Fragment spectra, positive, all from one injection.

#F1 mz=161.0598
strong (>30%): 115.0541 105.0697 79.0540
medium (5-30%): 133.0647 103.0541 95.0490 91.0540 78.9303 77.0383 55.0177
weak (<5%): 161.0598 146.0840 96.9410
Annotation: Composition C10H9O2+; not identified further. (p = 1.00). Retention time: 622 s.
Peaks:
- 55.0177 = C3H3O+
- 77.0383 = C6H5+
- 79.0540 = C6H7+
- 91.0540 = C7H7+
- 95.0490 = C6H7O+
- 103.0541 = C8H7+
- 105.0697 = C8H9+
- 115.0541 = C9H7+
- 133.0647 = C9H9O+
- 161.0598 = precursor

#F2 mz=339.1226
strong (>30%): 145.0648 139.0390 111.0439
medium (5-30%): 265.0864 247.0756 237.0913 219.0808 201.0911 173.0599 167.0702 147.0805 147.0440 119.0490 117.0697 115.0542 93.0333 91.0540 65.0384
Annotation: Ion formula probably C20H19O5+. (p = 0.77). Retention time: 622 s.
Peaks:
- 65.0384 = C5H5+
- 91.0540 = C7H7+
- 93.0333 = C6H5O+
- 111.0439 = C6H7O2+
- 115.0542 = C9H7+
- 117.0697 = C9H9+
- 119.0490 = C8H7O+
- 139.0390 = C7H7O3+
- 145.0648 = C10H9O+
- 147.0440 = C9H7O2+
- 147.0805 = C10H11O+
- 167.0702 = C9H11O3+
- 173.0599 = C11H9O2+
- 201.0911 = C13H13O2+
- 219.0808 = C16H11O+
- 237.0913 = C16H13O2+
- 247.0756 = C17H11O2+
- 265.0864 = C17H13O3+

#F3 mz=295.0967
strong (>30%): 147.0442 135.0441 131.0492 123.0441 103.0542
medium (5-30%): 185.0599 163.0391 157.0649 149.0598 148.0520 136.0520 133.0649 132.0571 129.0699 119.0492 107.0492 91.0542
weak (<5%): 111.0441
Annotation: Composition C18H15O4+; not identified further. (p = 0.99). Retention time: 622 s.
Peaks:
- 91.0542 = C7H7+
- 103.0542 = C8H7+
- 107.0492 = C7H7O+
- 111.0441 = C6H7O2+
- 119.0492 = C8H7O+
- 123.0441 = C7H7O2+
- 129.0699 = C10H9+
- 131.0492 = C9H7O+
- 133.0649 = C9H9O+
- 135.0441 = C8H7O2+
- 147.0442 = C9H7O2+
- 148.0520 = C9H8O2+•
- 149.0598 = C9H9O2+
- 157.0649 = C11H9O+
- 163.0391 = C9H7O3+
- 185.0599 = C12H9O2+

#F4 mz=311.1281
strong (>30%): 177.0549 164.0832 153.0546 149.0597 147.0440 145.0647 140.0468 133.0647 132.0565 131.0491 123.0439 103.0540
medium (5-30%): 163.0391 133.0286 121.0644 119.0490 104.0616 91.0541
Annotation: Composition C19H19O4+; not identified further. (p = 0.99). Retention time: 623 s.
Peaks:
- 91.0541 = C7H7+
- 103.0540 = C8H7+
- 104.0616 = C8H8+•
- 119.0490 = C8H7O+
- 121.0644 = C8H9O+
- 123.0439 = C7H7O2+
- 131.0491 = C9H7O+
- 132.0565 = C9H8O+•
- 133.0286 = C8H5O2+
- 133.0647 = C9H9O+
- 140.0468 = C7H8O3+•
- 145.0647 = C10H9O+
- 147.0440 = C9H7O2+
- 149.0597 = C9H9O2+
- 153.0546 = C8H9O3+
- 163.0391 = C9H7O3+
- 164.0832 = C10H12O2+•
- 177.0549 = C10H9O3+

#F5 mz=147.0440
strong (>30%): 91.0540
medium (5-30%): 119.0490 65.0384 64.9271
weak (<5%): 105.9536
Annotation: Composition C9H7O2+; not identified further. (p = 1.00). Retention time: 624 s.
Peaks:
- 65.0384 = C5H5+
- 91.0540 = C7H7+
- 119.0490 = C8H7O+

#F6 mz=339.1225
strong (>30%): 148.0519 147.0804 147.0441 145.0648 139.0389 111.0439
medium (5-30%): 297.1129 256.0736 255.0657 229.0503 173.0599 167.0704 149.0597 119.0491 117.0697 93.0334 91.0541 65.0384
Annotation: Ion formula probably C20H19O5+. (p = 0.77). Retention time: 625 s.
Peaks:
- 65.0384 = C5H5+
- 91.0541 = C7H7+
- 93.0334 = C6H5O+
- 111.0439 = C6H7O2+
- 117.0697 = C9H9+
- 119.0491 = C8H7O+
- 139.0389 = C7H7O3+
- 145.0648 = C10H9O+
- 147.0441 = C9H7O2+
- 147.0804 = C10H11O+
- 148.0519 = C9H8O2+•
- 149.0597 = C9H9O2+
- 167.0704 = C9H11O3+
- 173.0599 = C11H9O2+
- 255.0657 = C15H11O4+
- 256.0736 = C15H12O4+•
- 297.1129 = C18H17O4+

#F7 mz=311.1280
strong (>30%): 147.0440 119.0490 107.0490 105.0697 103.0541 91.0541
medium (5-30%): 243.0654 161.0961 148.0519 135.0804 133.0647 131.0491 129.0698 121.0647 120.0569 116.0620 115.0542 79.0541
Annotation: Ion C19H19O4+, likely [M+H]+ of C19H18O4; structure open. (p = 0.96). Retention time: 627 s.
Peaks:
- 79.0541 = C6H7+
- 91.0541 = C7H7+
- 103.0541 = C8H7+
- 105.0697 = C8H9+
- 107.0490 = C7H7O+
- 115.0542 = C9H7+
- 116.0620 = C9H8+•
- 119.0490 = C8H7O+
- 120.0569 = C8H8O+•
- 121.0647 = C8H9O+
- 129.0698 = C10H9+
- 131.0491 = C9H7O+
- 133.0647 = C9H9O+
- 135.0804 = C9H11O+
- 147.0440 = C9H7O2+
- 148.0519 = C9H8O2+•
- 161.0961 = C11H13O+
- 243.0654 = C14H11O4+

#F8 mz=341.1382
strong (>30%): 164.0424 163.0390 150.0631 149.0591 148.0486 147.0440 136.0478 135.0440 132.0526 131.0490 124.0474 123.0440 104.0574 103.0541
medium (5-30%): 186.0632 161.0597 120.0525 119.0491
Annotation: Composition C20H21O5+; not identified further. (p = 1.00). Retention time: 627 s.
Peaks:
- 103.0541 = C8H7+
- 119.0491 = C8H7O+
- 123.0440 = C7H7O2+
- 131.0490 = C9H7O+
- 135.0440 = C8H7O2+
- 147.0440 = C9H7O2+
- 149.0591 = C9H9O2+
- 161.0597 = C10H9O2+
- 163.0390 = C9H7O3+

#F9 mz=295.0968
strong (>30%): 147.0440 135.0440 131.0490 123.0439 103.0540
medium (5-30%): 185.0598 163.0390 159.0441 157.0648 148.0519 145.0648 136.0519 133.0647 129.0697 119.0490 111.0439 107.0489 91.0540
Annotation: Composition C18H15O4+; not identified further. (p = 0.99). Retention time: 628 s.
Peaks:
- 91.0540 = C7H7+
- 103.0540 = C8H7+
- 107.0489 = C7H7O+
- 111.0439 = C6H7O2+
- 119.0490 = C8H7O+
- 123.0439 = C7H7O2+
- 129.0697 = C10H9+
- 131.0490 = C9H7O+
- 133.0647 = C9H9O+
- 135.0440 = C8H7O2+
- 136.0519 = C8H8O2+•
- 145.0648 = C10H9O+
- 147.0440 = C9H7O2+
- 148.0519 = C9H8O2+•
- 157.0648 = C11H9O+
- 159.0441 = C10H7O2+
- 163.0390 = C9H7O3+
- 185.0598 = C12H9O2+

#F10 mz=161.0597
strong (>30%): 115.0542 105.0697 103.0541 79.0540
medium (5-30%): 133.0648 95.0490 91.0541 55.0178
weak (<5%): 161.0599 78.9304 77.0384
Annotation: Composition C10H9O2+; not identified further. (p = 1.00). Retention time: 628 s.
Peaks:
- 55.0178 = C3H3O+
- 77.0384 = C6H5+
- 79.0540 = C6H7+
- 91.0541 = C7H7+
- 95.0490 = C6H7O+
- 103.0541 = C8H7+
- 105.0697 = C8H9+
- 115.0542 = C9H7+
- 133.0648 = C9H9O+
- 161.0599 = precursor

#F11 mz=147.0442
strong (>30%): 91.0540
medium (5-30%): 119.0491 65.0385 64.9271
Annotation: Composition C9H7O2+; not identified further. (p = 1.00). Retention time: 628 s.
Peaks:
- 65.0385 = C5H5+
- 91.0540 = C7H7+
- 119.0491 = C8H7O+

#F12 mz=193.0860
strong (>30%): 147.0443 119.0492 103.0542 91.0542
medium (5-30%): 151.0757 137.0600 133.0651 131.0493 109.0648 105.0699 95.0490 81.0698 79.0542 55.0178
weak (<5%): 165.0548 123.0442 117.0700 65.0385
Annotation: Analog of 4-hydroxy-6-(4-hydroxyphenyl)hexa-3,5-dien-2-one (CC(=O)C=C(O)C=Cc1ccc(O)cc1); mass difference -12.0000, -C. So [M+H]+ of C11H12O3. Treat the relationship as a lead only. Retention time: 630 s.
Peaks:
- 79.0542 = C6H7+
- 91.0542 = C7H7+
- 95.0490 = C6H7O+
- 103.0542 = C8H7+
- 105.0699 = C8H9+
- 117.0700 = C9H9+
- 119.0492 = C8H7O+
- 131.0493 = C9H7O+
- 133.0651 = C9H9O+
- 147.0443 = C9H7O2+

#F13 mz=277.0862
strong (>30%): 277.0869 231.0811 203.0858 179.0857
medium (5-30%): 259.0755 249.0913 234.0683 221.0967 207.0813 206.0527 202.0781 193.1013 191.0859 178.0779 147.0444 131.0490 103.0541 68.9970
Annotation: Composition C18H13O3+; not identified further. (p = 1.00). Retention time: 630 s.
Peaks:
- 68.9970 = C3HO2+
- 103.0541 = C8H7+
- 131.0490 = C9H7O+
- 147.0444 = C9H7O2+
- 178.0779 = C14H10+•
- 179.0857 = C14H11+
- 191.0859 = C15H11+
- 193.1013 = C15H13+
- 202.0781 = C16H10+•
- 203.0858 = C16H11+
- 221.0967 = C16H13O+
- 231.0811 = C17H11O+
- 249.0913 = C17H13O2+
- 259.0755 = C18H11O2+
- 277.0869 = precursor

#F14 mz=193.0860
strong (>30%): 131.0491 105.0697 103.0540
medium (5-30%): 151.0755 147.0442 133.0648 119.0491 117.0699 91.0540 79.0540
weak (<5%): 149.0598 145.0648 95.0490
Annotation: Composition C11H13O3+; not identified further. (p = 0.99). Retention time: 636 s.
Peaks:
- 79.0540 = C6H7+
- 91.0540 = C7H7+
- 95.0490 = C6H7O+
- 103.0540 = C8H7+
- 105.0697 = C8H9+
- 117.0699 = C9H9+
- 119.0491 = C8H7O+
- 131.0491 = C9H7O+
- 133.0648 = C9H9O+
- 147.0442 = C9H7O2+
- 151.0755 = C9H11O2+

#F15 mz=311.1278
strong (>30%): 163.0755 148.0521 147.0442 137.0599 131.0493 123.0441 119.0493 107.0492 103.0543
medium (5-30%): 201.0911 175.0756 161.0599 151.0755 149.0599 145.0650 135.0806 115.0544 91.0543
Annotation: Composition C19H19O4+; not identified further. (p = 1.00). Retention time: 637 s.
Peaks:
- 91.0543 = C7H7+
- 103.0543 = C8H7+
- 107.0492 = C7H7O+
- 115.0544 = C9H7+
- 119.0493 = C8H7O+
- 123.0441 = C7H7O2+
- 131.0493 = C9H7O+
- 135.0806 = C9H11O+
- 137.0599 = C8H9O2+
- 145.0650 = C10H9O+
- 147.0442 = C9H7O2+
- 148.0521 = C9H8O2+•
- 149.0599 = C9H9O2+
- 151.0755 = C9H11O2+
- 161.0599 = C10H9O2+
- 163.0755 = C10H11O2+
- 175.0756 = C11H11O2+
- 201.0911 = C13H13O2+

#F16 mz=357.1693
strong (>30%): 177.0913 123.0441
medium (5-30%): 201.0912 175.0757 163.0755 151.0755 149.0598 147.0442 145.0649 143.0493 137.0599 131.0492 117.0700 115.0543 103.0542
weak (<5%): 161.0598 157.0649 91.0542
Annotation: Composition C21H25O5+; not identified further. (p = 0.93). Retention time: 637 s.
Peaks:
- 91.0542 = C7H7+
- 103.0542 = C8H7+
- 115.0543 = C9H7+
- 117.0700 = C9H9+
- 123.0441 = C7H7O2+
- 131.0492 = C9H7O+
- 137.0599 = C8H9O2+
- 143.0493 = C10H7O+
- 145.0649 = C10H9O+
- 147.0442 = C9H7O2+
- 149.0598 = C9H9O2+
- 151.0755 = C9H11O2+
- 161.0598 = C10H9O2+
- 163.0755 = C10H11O2+
- 175.0757 = C11H11O2+
- 177.0913 = C11H13O2+
- 201.0912 = C13H13O2+

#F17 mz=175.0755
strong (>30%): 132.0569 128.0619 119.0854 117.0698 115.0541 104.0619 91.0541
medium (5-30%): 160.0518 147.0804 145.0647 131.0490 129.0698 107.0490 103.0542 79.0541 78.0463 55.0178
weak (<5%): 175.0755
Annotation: Composition C11H11O2+; not identified further. (p = 1.00). Retention time: 637 s.
Peaks:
- 55.0178 = C3H3O+
- 79.0541 = C6H7+
- 91.0541 = C7H7+
- 103.0542 = C8H7+
- 104.0619 = C8H8+•
- 107.0490 = C7H7O+
- 115.0541 = C9H7+
- 117.0698 = C9H9+
- 119.0854 = C9H11+
- 128.0619 = C10H8+•
- 129.0698 = C10H9+
- 131.0490 = C9H7O+
- 132.0569 = C9H8O+•
- 145.0647 = C10H9O+
- 147.0804 = C10H11O+
- 160.0518 = C10H8O2+•
- 175.0755 = precursor

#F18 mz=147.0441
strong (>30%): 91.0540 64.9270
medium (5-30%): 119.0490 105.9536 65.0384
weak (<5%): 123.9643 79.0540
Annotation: Composition C9H7O2+; not identified further. Possibly formed in the source. (p = 1.00). Retention time: 637 s.
Peaks:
- 65.0384 = C5H5+
- 91.0540 = C7H7+
- 119.0490 = C8H7O+

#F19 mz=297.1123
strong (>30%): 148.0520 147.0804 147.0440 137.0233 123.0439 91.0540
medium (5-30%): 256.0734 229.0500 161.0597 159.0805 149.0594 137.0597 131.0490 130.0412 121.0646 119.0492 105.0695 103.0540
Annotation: Composition C18H17O4+; not identified further. (p = 0.99). Retention time: 638 s.
Peaks:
- 91.0540 = C7H7+
- 103.0540 = C8H7+
- 105.0695 = C8H9+
- 119.0492 = C8H7O+
- 121.0646 = C8H9O+
- 123.0439 = C7H7O2+
- 130.0412 = C9H6O+•
- 131.0490 = C9H7O+
- 137.0233 = C7H5O3+
- 137.0597 = C8H9O2+
- 147.0440 = C9H7O2+
- 147.0804 = C10H11O+
- 148.0520 = C9H8O2+•
- 149.0594 = C9H9O2+
- 159.0805 = C11H11O+
- 161.0597 = C10H9O2+
- 229.0500 = C13H9O4+
- 256.0734 = C15H12O4+•

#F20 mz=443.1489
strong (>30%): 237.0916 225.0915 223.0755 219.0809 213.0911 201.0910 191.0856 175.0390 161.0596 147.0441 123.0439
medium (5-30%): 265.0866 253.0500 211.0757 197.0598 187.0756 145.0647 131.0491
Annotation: Ion C27H23O6+, likely [M+H]+ of C27H22O6; structure open. (p = 0.93). Retention time: 638 s.
Ranked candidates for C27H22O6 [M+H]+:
- 60% Mulberrofuran H, CC12C=C(c3c(O)cc(-c4cc5ccc(O)cc5o4)cc3O)CC(C1)c1ccc(O)cc1O2
- 40% other
Peaks:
- 123.0439 = C7H7O2+
- 131.0491 = C9H7O+
- 145.0647 = C10H9O+
- 147.0441 = C9H7O2+
- 161.0596 = C10H9O2+
- 175.0390 = C10H7O3+
- 187.0756 = C12H11O2+
- 191.0856 = C15H11+
- 197.0598 = C13H9O2+
- 201.0910 = C13H13O2+
- 211.0757 = C14H11O2+
- 213.0911 = C14H13O2+
- 219.0809 = C16H11O+
- 223.0755 = C15H11O2+
- 225.0915 = C15H13O2+
- 237.0916 = C16H13O2+
- 253.0500 = C15H9O4+

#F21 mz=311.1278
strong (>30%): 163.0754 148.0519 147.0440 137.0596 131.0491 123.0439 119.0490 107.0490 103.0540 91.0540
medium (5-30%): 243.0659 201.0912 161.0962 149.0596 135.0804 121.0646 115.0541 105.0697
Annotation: Composition C19H19O4+; not identified further. (p = 1.00). Retention time: 639 s.
Peaks:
- 91.0540 = C7H7+
- 103.0540 = C8H7+
- 105.0697 = C8H9+
- 107.0490 = C7H7O+
- 115.0541 = C9H7+
- 119.0490 = C8H7O+
- 121.0646 = C8H9O+
- 123.0439 = C7H7O2+
- 131.0491 = C9H7O+
- 135.0804 = C9H11O+
- 137.0596 = C8H9O2+
- 147.0440 = C9H7O2+
- 148.0519 = C9H8O2+•
- 149.0596 = C9H9O2+
- 161.0962 = C11H13O+
- 163.0754 = C10H11O2+
- 201.0912 = C13H13O2+

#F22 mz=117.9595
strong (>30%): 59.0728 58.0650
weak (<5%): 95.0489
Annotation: Unassigned. Retention time: 642 s.

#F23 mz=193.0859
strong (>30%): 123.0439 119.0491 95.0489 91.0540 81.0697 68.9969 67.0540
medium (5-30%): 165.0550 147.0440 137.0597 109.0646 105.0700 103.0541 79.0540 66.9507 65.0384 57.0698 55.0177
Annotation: Composition C11H13O3+; not identified further. (p = 1.00). Retention time: 643 s.
Peaks:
- 55.0177 = C3H3O+
- 57.0698 = C4H9+
- 65.0384 = C5H5+
- 67.0540 = C5H7+
- 68.9969 = C3HO2+
- 79.0540 = C6H7+
- 81.0697 = C6H9+
- 91.0540 = C7H7+
- 95.0489 = C6H7O+
- 103.0541 = C8H7+
- 105.0700 = C8H9+
- 109.0646 = C7H9O+
- 119.0491 = C8H7O+
- 123.0439 = C7H7O2+
- 137.0597 = C8H9O2+
- 147.0440 = C9H7O2+
- 165.0550 = C9H9O3+

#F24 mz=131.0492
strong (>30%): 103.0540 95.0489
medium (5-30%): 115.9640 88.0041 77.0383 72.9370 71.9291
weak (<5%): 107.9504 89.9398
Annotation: Composition C9H7O+; not identified further. (p = 1.00). Retention time: 644 s.
Peaks:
- 77.0383 = C6H5+
- 103.0540 = C8H7+

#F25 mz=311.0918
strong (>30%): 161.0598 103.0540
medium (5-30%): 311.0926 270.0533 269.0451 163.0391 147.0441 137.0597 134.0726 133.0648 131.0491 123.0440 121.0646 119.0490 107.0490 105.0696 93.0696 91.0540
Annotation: Composition C18H15O5+; not identified further. (p = 0.98). Retention time: 646 s.
Peaks:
- 91.0540 = C7H7+
- 93.0696 = C7H9+
- 103.0540 = C8H7+
- 105.0696 = C8H9+
- 107.0490 = C7H7O+
- 119.0490 = C8H7O+
- 121.0646 = C8H9O+
- 123.0440 = C7H7O2+
- 131.0491 = C9H7O+
- 133.0648 = C9H9O+
- 134.0726 = C9H10O+•
- 137.0597 = C8H9O2+
- 147.0441 = C9H7O2+
- 161.0598 = C10H9O2+
- 163.0391 = C9H7O3+
- 269.0451 = C15H9O5+
- 311.0926 = precursor

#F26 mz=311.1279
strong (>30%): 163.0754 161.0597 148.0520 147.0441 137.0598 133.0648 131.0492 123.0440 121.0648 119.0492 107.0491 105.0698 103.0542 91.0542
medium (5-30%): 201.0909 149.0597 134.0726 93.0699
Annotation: Composition C19H19O4+; not identified further. (p = 1.00). Retention time: 647 s.
Peaks:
- 91.0542 = C7H7+
- 93.0699 = C7H9+
- 103.0542 = C8H7+
- 105.0698 = C8H9+
- 107.0491 = C7H7O+
- 119.0492 = C8H7O+
- 121.0648 = C8H9O+
- 123.0440 = C7H7O2+
- 131.0492 = C9H7O+
- 133.0648 = C9H9O+
- 134.0726 = C9H10O+•
- 137.0598 = C8H9O2+
- 147.0441 = C9H7O2+
- 148.0520 = C9H8O2+•
- 149.0597 = C9H9O2+
- 161.0597 = C10H9O2+
- 163.0754 = C10H11O2+
- 201.0909 = C13H13O2+

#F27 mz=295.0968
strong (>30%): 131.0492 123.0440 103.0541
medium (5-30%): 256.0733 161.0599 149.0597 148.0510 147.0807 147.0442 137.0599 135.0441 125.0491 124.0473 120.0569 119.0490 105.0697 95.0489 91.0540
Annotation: Composition C18H15O4+; not identified further. (p = 0.96). Retention time: 648 s.
Peaks:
- 91.0540 = C7H7+
- 95.0489 = C6H7O+
- 103.0541 = C8H7+
- 105.0697 = C8H9+
- 119.0490 = C8H7O+
- 120.0569 = C8H8O+•
- 123.0440 = C7H7O2+
- 131.0492 = C9H7O+
- 135.0441 = C8H7O2+
- 137.0599 = C8H9O2+
- 147.0442 = C9H7O2+
- 147.0807 = C10H11O+
- 148.0510 = C9H8O2+•
- 149.0597 = C9H9O2+
- 161.0599 = C10H9O2+
- 256.0733 = C15H12O4+•

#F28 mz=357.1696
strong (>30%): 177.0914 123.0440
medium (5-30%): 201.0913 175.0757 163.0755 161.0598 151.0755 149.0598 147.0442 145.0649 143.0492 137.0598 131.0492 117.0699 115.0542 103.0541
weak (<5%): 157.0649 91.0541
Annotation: Composition C21H25O5+; not identified further. (p = 0.93). Retention time: 649 s.
Peaks:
- 91.0541 = C7H7+
- 103.0541 = C8H7+
- 115.0542 = C9H7+
- 117.0699 = C9H9+
- 123.0440 = C7H7O2+
- 131.0492 = C9H7O+
- 137.0598 = C8H9O2+
- 143.0492 = C10H7O+
- 145.0649 = C10H9O+
- 147.0442 = C9H7O2+
- 149.0598 = C9H9O2+
- 151.0755 = C9H11O2+
- 161.0598 = C10H9O2+
- 163.0755 = C10H11O2+
- 175.0757 = C11H11O2+
- 177.0914 = C11H13O2+
- 201.0913 = C13H13O2+

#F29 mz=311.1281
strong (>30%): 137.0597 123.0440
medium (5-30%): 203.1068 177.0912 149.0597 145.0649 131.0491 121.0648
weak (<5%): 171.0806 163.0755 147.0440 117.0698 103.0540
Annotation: Composition C19H19O4+; not identified further. (p = 1.00). Retention time: 649 s.
Peaks:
- 103.0540 = C8H7+
- 121.0648 = C8H9O+
- 123.0440 = C7H7O2+
- 131.0491 = C9H7O+
- 137.0597 = C8H9O2+
- 145.0649 = C10H9O+
- 149.0597 = C9H9O2+
- 163.0755 = C10H11O2+
- 171.0806 = C12H11O+
- 177.0912 = C11H13O2+
- 203.1068 = C13H15O2+

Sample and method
Source: Piper
Mass spectrometer: Orbitrap ID-X
Preparation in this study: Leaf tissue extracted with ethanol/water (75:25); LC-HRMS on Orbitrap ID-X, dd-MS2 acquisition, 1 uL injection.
Material: leaf
Extract: ethanol/water 75:25
Method: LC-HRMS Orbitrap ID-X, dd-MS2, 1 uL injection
Dataset: Piper Plants LC-HRMS Screening
Tags: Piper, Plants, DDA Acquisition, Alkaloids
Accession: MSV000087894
